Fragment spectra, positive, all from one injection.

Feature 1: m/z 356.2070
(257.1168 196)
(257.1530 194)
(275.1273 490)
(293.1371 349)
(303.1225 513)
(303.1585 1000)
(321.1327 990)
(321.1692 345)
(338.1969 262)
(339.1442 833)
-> The ion is C18H30NO6+. tR 271 s.

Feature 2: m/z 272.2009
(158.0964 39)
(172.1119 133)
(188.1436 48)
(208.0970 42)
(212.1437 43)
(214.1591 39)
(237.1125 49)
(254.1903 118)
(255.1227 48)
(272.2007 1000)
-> The ion is C18H26NO+. tR 304 s.

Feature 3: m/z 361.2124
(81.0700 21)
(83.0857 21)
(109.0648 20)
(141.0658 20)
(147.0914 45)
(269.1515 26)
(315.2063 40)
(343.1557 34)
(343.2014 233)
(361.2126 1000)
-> The ion is C20H29N2O4+. tR 316 s.

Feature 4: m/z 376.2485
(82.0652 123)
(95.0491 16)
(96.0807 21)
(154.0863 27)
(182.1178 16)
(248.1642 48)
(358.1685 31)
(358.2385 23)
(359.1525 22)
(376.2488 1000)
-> Ion C22H34NO4+, likely [M+H]+ of C22H33NO4; structure open. tR 321 s.

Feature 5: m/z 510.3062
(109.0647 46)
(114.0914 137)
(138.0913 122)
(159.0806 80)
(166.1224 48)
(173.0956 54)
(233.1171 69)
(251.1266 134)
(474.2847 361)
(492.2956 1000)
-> The ion is C27H44NO8+. tR 338 s.

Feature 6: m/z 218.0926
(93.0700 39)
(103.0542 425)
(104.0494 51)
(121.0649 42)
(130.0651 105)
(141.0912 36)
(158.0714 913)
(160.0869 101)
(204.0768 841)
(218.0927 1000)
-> Ion C11H12N3O2+, likely [M+H]+ of C11H11N3O2; structure open. Class: Diazanaphthalenes. tR 360 s.
Candidates for C11H11N3O2 [M+H]+, with the chance of each: 0.14 COC(=O)c1nnc2cc(C)c(C)cc2n1 (in silico); 0.86 not listed

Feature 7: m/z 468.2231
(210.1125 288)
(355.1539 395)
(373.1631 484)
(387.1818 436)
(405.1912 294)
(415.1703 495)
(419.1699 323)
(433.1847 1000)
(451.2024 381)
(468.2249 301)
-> The ion is C23H34NO9+. tR 374 s.

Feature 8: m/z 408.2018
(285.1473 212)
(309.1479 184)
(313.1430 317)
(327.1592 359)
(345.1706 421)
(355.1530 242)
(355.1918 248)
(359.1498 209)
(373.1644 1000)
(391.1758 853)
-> The ion is C21H30NO7+. tR 398 s.

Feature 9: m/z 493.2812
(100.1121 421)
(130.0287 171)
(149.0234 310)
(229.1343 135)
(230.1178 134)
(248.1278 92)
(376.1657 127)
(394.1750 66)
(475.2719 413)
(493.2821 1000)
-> The ion is C28H37N4O4+. Class: Benzene and substituted derivatives. tR 408 s.

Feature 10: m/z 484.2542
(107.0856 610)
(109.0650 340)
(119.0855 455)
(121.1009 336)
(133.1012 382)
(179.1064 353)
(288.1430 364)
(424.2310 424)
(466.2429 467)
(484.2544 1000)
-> The ion is C24H38NO9+. tR 435 s.

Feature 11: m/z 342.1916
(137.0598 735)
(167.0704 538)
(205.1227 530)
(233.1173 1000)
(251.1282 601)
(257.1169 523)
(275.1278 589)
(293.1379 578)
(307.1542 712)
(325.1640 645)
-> Ion C17H28NO6+, likely [M+NH4]+ of C17H24O6; structure open. tR 467 s.

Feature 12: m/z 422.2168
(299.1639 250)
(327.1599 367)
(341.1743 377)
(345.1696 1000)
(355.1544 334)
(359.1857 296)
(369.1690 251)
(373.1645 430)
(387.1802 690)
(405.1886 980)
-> Ion C22H32NO7+, likely [M+NH4]+ of C22H28O7; structure open. tR 470 s.

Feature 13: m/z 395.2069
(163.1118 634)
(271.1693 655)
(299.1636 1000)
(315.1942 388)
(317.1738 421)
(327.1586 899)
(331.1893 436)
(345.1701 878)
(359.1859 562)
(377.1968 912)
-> Ion C21H31O7+, likely [M+H]+ of C21H30O7; structure open. tR 500 s.

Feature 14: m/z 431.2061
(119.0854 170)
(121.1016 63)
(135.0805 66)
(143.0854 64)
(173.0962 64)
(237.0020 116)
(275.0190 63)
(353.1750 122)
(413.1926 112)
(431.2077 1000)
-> The ion is C24H31O7+. tR 509 s.
Candidates for C24H30O7 [M+H]+, with the chance of each: 0.08 Terretonin C, C=C1CC2(O)C3(C)CCC(=O)C(C)(C)C3=C(O)C(=O)C2(C)C2C(=O)OC(C)C(=O)C12C; 0.06 CC1OC2OC(=O)C3(C)CC4=C(CO)C5=C(CCC4(C)C(C1=O)C23)C(C)(C)OC(=O)C5; 0.05 COC(=O)C1C(O)C2=CC(=O)CCC2(C)C23OC2CC2(C)C(CCC24CCC(=O)O4)C13; 0.81 not listed

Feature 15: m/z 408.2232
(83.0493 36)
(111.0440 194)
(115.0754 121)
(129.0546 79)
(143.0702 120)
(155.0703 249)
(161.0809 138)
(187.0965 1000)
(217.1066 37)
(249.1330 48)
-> Ion C18H34NO9+, likely [M+NH4]+ of C18H30O9; structure open. Class: Carboxylic acids and derivatives. tR 511 s.
Candidates for C18H30O9 [M+NH4]+, with the chance of each: 0.16 COC(=O)CCCCC(=O)OCCOCCOC(=O)CCCCC(=O)OC (in silico); 0.05 CCCC(C(=O)OC)C(=O)OCCOCCOC(=O)C(CCC)C(=O)OC; 0.05 COC(=O)C(C(=O)OCCOCCOC(=O)C(C(=O)OC)C(C)C)C(C)C; 0.74 not listed

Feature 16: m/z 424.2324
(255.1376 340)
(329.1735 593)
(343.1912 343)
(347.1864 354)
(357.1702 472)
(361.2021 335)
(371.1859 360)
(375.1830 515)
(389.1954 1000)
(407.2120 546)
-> Ion C22H34NO7+, likely [M+NH4]+ of C22H30O7; structure open. tR 512 s.

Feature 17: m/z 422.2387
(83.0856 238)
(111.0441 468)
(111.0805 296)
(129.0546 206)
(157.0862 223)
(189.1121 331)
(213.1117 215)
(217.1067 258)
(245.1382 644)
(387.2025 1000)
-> Ion C19H36NO9+, likely [M+NH4]+ of C19H32O9; structure open. tR 519 s.

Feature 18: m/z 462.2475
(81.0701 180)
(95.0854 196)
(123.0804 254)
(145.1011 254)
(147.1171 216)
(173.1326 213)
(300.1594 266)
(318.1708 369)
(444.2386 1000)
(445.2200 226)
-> The ion is C25H36NO7+. tR 533 s.

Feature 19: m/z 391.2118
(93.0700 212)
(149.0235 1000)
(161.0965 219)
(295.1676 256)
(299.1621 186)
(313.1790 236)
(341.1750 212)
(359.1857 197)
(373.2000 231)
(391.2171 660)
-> Unknown. tR 539 s.

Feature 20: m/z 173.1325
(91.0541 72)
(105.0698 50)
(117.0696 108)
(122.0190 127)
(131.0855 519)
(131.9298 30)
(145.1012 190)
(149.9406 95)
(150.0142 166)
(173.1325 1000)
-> The ion is C13H17+. tR 546 s.
Candidates for C13H18O [M+H-H2O]+, with the chance of each: 0.04 1,4,4-trimethyl-2,3-dihydronaphthalen-1-ol, CC1(C)CCC(C)(O)c2ccccc21; 0.04 2-(5,6,7,8-tetrahydronaphthalen-2-yl)propan-2-ol, CC(C)(O)c1ccc2c(c1)CCCC2; 0.03 2-(5,6,7,8-tetrahydronaphthalen-1-yl)propan-2-ol, CC(C)(O)c1cccc2c1CCCC2; 0.89 not listed

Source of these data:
Source given for the study: environmental samples
MS platform: Q Exactive
Extract: solid phase extraction (PPL), methanol
Method: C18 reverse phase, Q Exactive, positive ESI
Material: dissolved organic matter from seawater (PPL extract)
Data set: Lab ETNP 2017 and 2018
Repository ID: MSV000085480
